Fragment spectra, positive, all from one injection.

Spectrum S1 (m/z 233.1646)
Masse 52.9158, Int. 46
Masse 83.9372, Int. 48
Masse 148.1118, Int. 105 C10H14N+
Masse 159.9608, Int. 51
Masse 162.1276, Int. 93 C11H16N+
Masse 174.1275, Int. 123 C12H16N+
Masse 188.2103, Int. 53
Masse 190.1588, Int. 131 C13H20N+
Masse 193.8809, Int. 58
Masse 233.1652, Int. 999 C14H21N2O+ precursor
Result: The ion is C14H21N2O+. Elutes at 8.7 min.

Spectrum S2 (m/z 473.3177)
Masse 87.9770, Int. 61
Masse 96.0260, Int. 51
Masse 240.7907, Int. 56
Masse 249.0674, Int. 118 C13H14O3P+
Masse 305.1298, Int. 424 C17H22O3P+
Masse 314.0681, Int. 58
Masse 361.1931, Int. 999 C21H30O3P+
Masse 368.1406, Int. 62
Masse 417.2558, Int. 245 C25H38O3P+
Result: C29H46O3P+; most likely C29H45O3P as [M+H]+. No structure assigned. Class: Benzene and substituted derivatives. Elutes at 9.0 min.
Ranked candidates for C29H45O3P [M+H]+: CC(C)(C)c1ccc(OP(C)(=O)Oc2ccc(C(C)(C)C)cc2C(C)(C)C)c(C(C)(C)C)c1, p=0.25; bis(2,4-ditert-butylphenyl) methyl phosphite, COP(Oc1ccc(C(C)(C)C)cc1C(C)(C)C)Oc1ccc(C(C)(C)C)cc1C(C)(C)C, p=0.14; Cc1cc(C(C)(C)C)c(OP(O)Oc2ccc(C(C)(C)C)cc2C(C)(C)C)c(C(C)(C)C)c1, p=0.11; not listed, p=0.50

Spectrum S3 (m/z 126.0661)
Masse 57.9352, Int. 24
Masse 59.0608, Int. 8 C2H7N2+
Masse 84.0444, Int. 58 C4H6NO+
Masse 84.0558, Int. 9 C3H6N3+
Masse 84.9457, Int. 10
Masse 85.0396, Int. 8 C3H5N2O+
Masse 97.0761, Int. 6
Masse 102.9559, Int. 16
Masse 116.9717, Int. 23
Masse 126.0661, Int. 999 C5H8N3O+ precursor
Result: C5H8N3O+; most likely C5H7N3O as [M+H]+. No structure assigned. Elutes at 9.5 min.
Ranked candidates for C5H7N3O [M+H]+: 2-amino-4-hydroxy-6-methylpyrimidine, Cc1cc(O)nc(N)n1, p=0.48; not listed, p=0.52

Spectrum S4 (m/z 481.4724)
Masse 54.0660, Int. 48
Masse 74.0080, Int. 51
Masse 225.2324, Int. 304 C14H29N2+
Masse 226.2160, Int. 963 C14H28NO+
Masse 243.2431, Int. 93 C14H31N2O+
Masse 246.7234, Int. 77
Masse 254.2472, Int. 73 C16H32NO+
Masse 281.2945, Int. 294 C18H37N2+
Masse 282.2785, Int. 999 C18H36NO+
Masse 299.3047, Int. 75 C18H39N2O+
Masse 481.4730, Int. 89 C30H61N2O2+ precursor
Result: C30H61N2O2+; most likely C30H60N2O2 as [M+H]+. No structure assigned. Elutes at 9.7 min.
Ranked candidates for C30H60N2O2 [M+H]+: CCCCCCCCCCCCCCCC(=O)NCCNC(=O)CCCCCCCCCCC (in silico), p=0.18; not listed, p=0.82

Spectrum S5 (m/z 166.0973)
Masse 82.0652, Int. 99 C5H8N+
Masse 83.0605, Int. 67 C4H7N2+
Masse 84.0445, Int. 129 C4H6NO+
Masse 84.9457, Int. 63
Masse 102.9563, Int. 63
Masse 108.0446, Int. 23 C6H6NO+
Masse 115.9640, Int. 226
Masse 116.9717, Int. 96
Masse 124.0503, Int. 30 C5H6N3O+
Masse 124.0868, Int. 526 C6H10N3+
Masse 125.0706, Int. 162 C6H9N2O+
Masse 125.0822, Int. 102
Masse 125.9723, Int. 62
Masse 126.0660, Int. 295 C5H8N3O+
Masse 142.9672, Int. 57
Masse 148.0866, Int. 34 C8H10N3+
Masse 149.0711, Int. 425 C8H9N2O+
Masse 166.0974, Int. 999 C8H12N3O+ precursor
Result: The ion is C8H12N3O+. Elutes at 11.7 min.

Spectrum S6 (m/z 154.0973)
Masse 70.0655, Int. 14
Masse 72.9371, Int. 20
Masse 84.0442, Int. 11
Masse 110.0597, Int. 11
Masse 111.0666, Int. 13
Masse 112.0504, Int. 44 C4H6N3O+
Masse 112.0758, Int. 13
Masse 113.0708, Int. 18
Masse 113.9635, Int. 40
Masse 114.0294, Int. 13
Masse 126.0661, Int. 999 C5H8N3O+
Masse 127.0698, Int. 13
Masse 154.0973, Int. 689 C7H12N3O+ precursor
Result: The ion is C7H12N3O+. Elutes at 11.7 min.

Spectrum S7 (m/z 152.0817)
Masse 68.0499, Int. 131 C4H6N+
Masse 69.0449, Int. 52 C3H5N2+
Masse 82.0650, Int. 53 C5H8N+
Masse 83.0603, Int. 178 C4H7N2+
Masse 109.0394, Int. 41 C5H5N2O+
Masse 109.0759, Int. 157 C6H9N2+
Masse 110.0599, Int. 100 C6H8NO+
Masse 110.0713, Int. 417 C5H8N3+
Masse 111.0552, Int. 192 C5H7N2O+
Masse 111.0663, Int. 61
Masse 112.0631, Int. 41
Masse 123.0916, Int. 46
Masse 124.0867, Int. 190 C6H10N3+
Masse 125.0704, Int. 41 C6H9N2O+
Masse 134.0594, Int. 47
Masse 134.0708, Int. 45 C7H8N3+
Masse 135.0550, Int. 209 C7H7N2O+
Masse 152.0814, Int. 999 C7H10N3O+ precursor
Result: The ion is C7H10N3O+. Elutes at 11.7 min.

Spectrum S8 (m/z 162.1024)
Masse 80.0494, Int. 8 C5H6N+
Masse 94.0650, Int. 16 C6H8N+
Masse 112.9666, Int. 8
Masse 119.0601, Int. 76 C7H7N2+
Masse 120.0555, Int. 15 C6H6N3+
Masse 120.0801, Int. 25 C8H10N+
Masse 121.0397, Int. 11
Masse 121.0761, Int. 80 C7H9N2+
Masse 122.0595, Int. 14
Masse 122.0710, Int. 92 C6H8N3+
Masse 122.0836, Int. 183 C7H10N2+•
Masse 134.0708, Int. 38 C7H8N3+
Masse 135.0552, Int. 9
Masse 135.0910, Int. 53 C8H11N2+
Masse 140.0815, Int. 10
Masse 144.0550, Int. 9
Masse 145.0757, Int. 9 C9H9N2+
Masse 162.1023, Int. 999 C9H12N3+ precursor
Result: The ion is C9H12N3+. Elutes at 11.7 min.

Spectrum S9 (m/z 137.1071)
Masse 56.0499, Int. 6 C3H6N+
Masse 68.0497, Int. 8 C4H6N+
Masse 69.0450, Int. 14 C3H5N2+
Masse 94.0649, Int. 7 C6H8N+
Masse 95.0602, Int. 35 C5H7N2+
Masse 96.0442, Int. 14
Masse 96.0554, Int. 8
Masse 96.0805, Int. 20 C6H10N+
Masse 97.0394, Int. 10
Masse 97.0762, Int. 10 C5H9N2+
Masse 109.0759, Int. 34 C6H9N2+
Masse 110.0712, Int. 12
Masse 110.0961, Int. 8 C7H12N+
Masse 119.0603, Int. 21
Masse 120.0553, Int. 10
Masse 121.0887, Int. 16 C8H11N+•
Masse 122.0837, Int. 27 C7H10N2+•
Masse 137.1070, Int. 999 C8H13N2+ precursor
Result: The ion is C8H13N2+. Class: Diazines. Elutes at 11.8 min.

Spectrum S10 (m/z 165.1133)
Masse 59.0608, Int. 11
Masse 66.0341, Int. 40 C4H4N+
Masse 67.0293, Int. 10
Masse 82.0652, Int. 12
Masse 83.0604, Int. 701 C4H7N2+
Masse 84.0636, Int. 14
Masse 107.0603, Int. 42 C6H7N2+
Masse 123.0915, Int. 73 C7H11N2+
Masse 124.0867, Int. 458 C6H10N3+
Masse 125.0709, Int. 48
Masse 125.0820, Int. 120 C5H9N4+
Masse 137.1072, Int. 10
Masse 142.9667, Int. 42
Masse 147.0915, Int. 59
Masse 148.0867, Int. 643 C8H10N3+
Masse 149.0819, Int. 37 C7H9N4+
Masse 149.0909, Int. 15
Masse 165.1133, Int. 999 C8H13N4+ precursor
Result: The ion is C8H13N4+. Elutes at 11.8 min.

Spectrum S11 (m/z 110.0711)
Masse 68.0497, Int. 11 C4H6N+
Masse 69.0449, Int. 91 C3H5N2+
Masse 70.0653, Int. 140 C4H8N+
Masse 77.9988, Int. 5
Masse 83.0603, Int. 21 C4H7N2+
Masse 87.0040, Int. 38
Masse 88.0043, Int. 5
Masse 93.0446, Int. 35 C5H5N2+
Masse 94.0650, Int. 6
Masse 110.0712, Int. 999 C5H8N3+ precursor
Result: The ion is C5H8N3+. Elutes at 11.8 min.

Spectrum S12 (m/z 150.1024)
Masse 67.0293, Int. 11 C3H3N2+
Masse 68.0497, Int. 19 C4H6N+
Masse 69.0449, Int. 82 C3H5N2+
Masse 82.0652, Int. 11 C5H8N+
Masse 83.0604, Int. 64 C4H7N2+
Masse 95.0601, Int. 10 C5H7N2+
Masse 107.0602, Int. 18 C6H7N2+
Masse 108.0806, Int. 18 C7H10N+
Masse 109.0759, Int. 170 C6H9N2+
Masse 110.0600, Int. 36
Masse 110.0838, Int. 143
Masse 122.0964, Int. 19
Masse 123.0915, Int. 41 C7H11N2+
Masse 132.0806, Int. 8
Masse 133.0758, Int. 151 C8H9N2+
Masse 134.0707, Int. 41 C7H8N3+
Masse 135.1045, Int. 9
Masse 150.1023, Int. 999 C8H12N3+ precursor
Result: The ion is C8H12N3+. Elutes at 11.8 min.

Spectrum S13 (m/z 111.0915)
Masse 69.0449, Int. 22 C3H5N2+
Masse 70.0653, Int. 187 C4H8N+
Masse 83.0603, Int. 10 C4H7N2+
Masse 88.0041, Int. 6
Masse 93.0446, Int. 7
Masse 94.0650, Int. 7
Masse 111.0915, Int. 999 C6H11N2+ precursor
Result: The ion is C6H11N2+. Elutes at 11.8 min.

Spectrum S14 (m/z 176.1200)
Masse 94.0650, Int. 15 C6H8N+
Masse 95.0602, Int. 22 C5H7N2+
Masse 107.0600, Int. 13 C6H7N2+
Masse 118.0649, Int. 17 C8H8N+
Masse 134.0708, Int. 27 C7H8N3+
Masse 134.0963, Int. 15 C9H12N+
Masse 135.0913, Int. 66 C8H11N2+
Masse 136.0865, Int. 57 C7H10N3+
Masse 136.0989, Int. 26 C8H12N2+•
Masse 137.0943, Int. 16
Masse 148.0865, Int. 23 C8H10N3+
Masse 149.1072, Int. 19 C9H13N2+
Masse 154.0969, Int. 15
Masse 158.0712, Int. 15
Masse 159.0915, Int. 32 C10H11N2+
Masse 160.0864, Int. 15 C9H10N3+
Masse 161.0943, Int. 31 C9H11N3+•
Masse 176.1179, Int. 999 C10H14N3+ precursor
Result: The ion is C10H14N3+. Elutes at 11.8 min.

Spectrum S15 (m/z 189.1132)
Masse 106.9044, Int. 16
Masse 107.0602, Int. 45 C6H7N2+
Masse 108.0555, Int. 31 C5H6N3+
Masse 131.0599, Int. 10 C8H7N2+
Masse 147.0914, Int. 47 C9H11N2+
Masse 148.0867, Int. 164 C8H10N3+
Masse 148.1118, Int. 17
Masse 149.0705, Int. 31
Masse 149.0820, Int. 69 C7H9N4+
Masse 149.0946, Int. 14
Masse 149.1071, Int. 26 C9H13N2+
Masse 161.1068, Int. 9
Masse 162.1025, Int. 23 C9H12N3+
Masse 171.0916, Int. 17
Masse 172.0867, Int. 169 C10H10N3+
Masse 173.0813, Int. 54 C9H9N4+
Masse 173.1070, Int. 18
Masse 189.1132, Int. 999 C10H13N4+ precursor
Result: The ion is C10H13N4+. Elutes at 11.8 min.

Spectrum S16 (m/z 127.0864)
Masse 57.9352, Int. 198
Masse 58.0655, Int. 128 C3H8N+
Masse 59.0608, Int. 823 C2H7N2+
Masse 60.0447, Int. 60 C2H6NO+
Masse 68.0497, Int. 149 C4H6N+
Masse 69.0337, Int. 300 C4H5O+
Masse 69.0701, Int. 93 C5H9+
Masse 84.0558, Int. 70
Masse 84.0805, Int. 56 C5H10N+
Masse 85.0513, Int. 57
Masse 85.0760, Int. 438 C4H9N2+
Masse 86.0601, Int. 144 C4H8NO+
Masse 86.0964, Int. 101
Masse 99.0915, Int. 101 C5H11N2+
Masse 109.0762, Int. 62 C6H9N2+
Masse 116.9717, Int. 230
Masse 118.9671, Int. 118
Masse 127.0866, Int. 999 C6H11N2O+ precursor
Result: C6H11N2O+; most likely C6H10N2O as [M+H]+. No structure assigned. Elutes at 11.8 min.
Ranked candidates for C6H10N2O [M+H]+: 2,4-dimethyl-4,5-dihydro-1H-pyrimidin-6-one, CC1=NC(C)CC(=O)N1, p=0.45; 2-methyl-1,4,5,6-tetrahydro-1,3-diazepin-7-one, CC1=NCCCC(=O)N1, p=0.06; not listed, p=0.49

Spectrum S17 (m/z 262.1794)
Masse 57.0703, Int. 47 C4H9+
Masse 58.0655, Int. 232 C3H8N+
Masse 59.0608, Int. 10
Masse 82.0957, Int. 7
Masse 90.9766, Int. 18
Masse 124.0871, Int. 9
Masse 126.0949, Int. 9
Masse 140.9848, Int. 9
Masse 164.1070, Int. 13 C10H14NO+
Masse 168.8468, Int. 7
Masse 189.0912, Int. 59 C12H13O2+
Masse 204.1134, Int. 10
Masse 206.1170, Int. 11 C12H16NO2+
Masse 245.1531, Int. 36 C16H21O2+
Masse 262.1795, Int. 999 C16H24NO2+ precursor
Result: The ion is C16H24NO2+. Elutes at 11.8 min.

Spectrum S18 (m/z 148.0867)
Masse 64.9277, Int. 21
Masse 66.0341, Int. 41 C4H4N+
Masse 80.0495, Int. 13 C5H6N+
Masse 80.9477, Int. 10
Masse 105.9533, Int. 5
Masse 107.0603, Int. 81 C6H7N2+
Masse 108.0556, Int. 6 C5H6N3+
Masse 108.0800, Int. 8 C7H10N+
Masse 121.0762, Int. 21 C7H9N2+
Masse 122.0710, Int. 10 C6H8N3+
Masse 123.9642, Int. 47
Masse 124.0753, Int. 13
Masse 124.9678, Int. 43
Masse 125.0710, Int. 12
Masse 132.0806, Int. 10
Masse 148.0867, Int. 999 C8H10N3+ precursor
Result: The ion is C8H10N3+. Elutes at 11.8 min.

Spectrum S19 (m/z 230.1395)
Masse 58.0654, Int. 38 C3H8N+
Masse 82.0650, Int. 32 C5H8N+
Masse 118.0543, Int. 18
Masse 124.0867, Int. 75 C6H10N3+
Masse 148.0866, Int. 197 C8H10N3+
Masse 149.0816, Int. 68 C7H9N4+
Masse 189.1130, Int. 110 C10H13N4+
Masse 203.1279, Int. 21 C11H15N4+
Masse 203.1474, Int. 23
Masse 213.1125, Int. 33 C12H13N4+
Masse 230.1402, Int. 999 C12H16N5+ precursor
Result: The ion is C12H16N5+. Class: Diazines. Elutes at 11.9 min.

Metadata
Organism or sample type: Rattus
Instrument: Q Exactive
Preparation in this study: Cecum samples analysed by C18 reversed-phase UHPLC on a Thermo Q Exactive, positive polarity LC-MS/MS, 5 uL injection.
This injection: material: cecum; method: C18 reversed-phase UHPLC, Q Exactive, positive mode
Title: SEED - Rat Cecum
Tags: SEED, CMI, rat, cecum
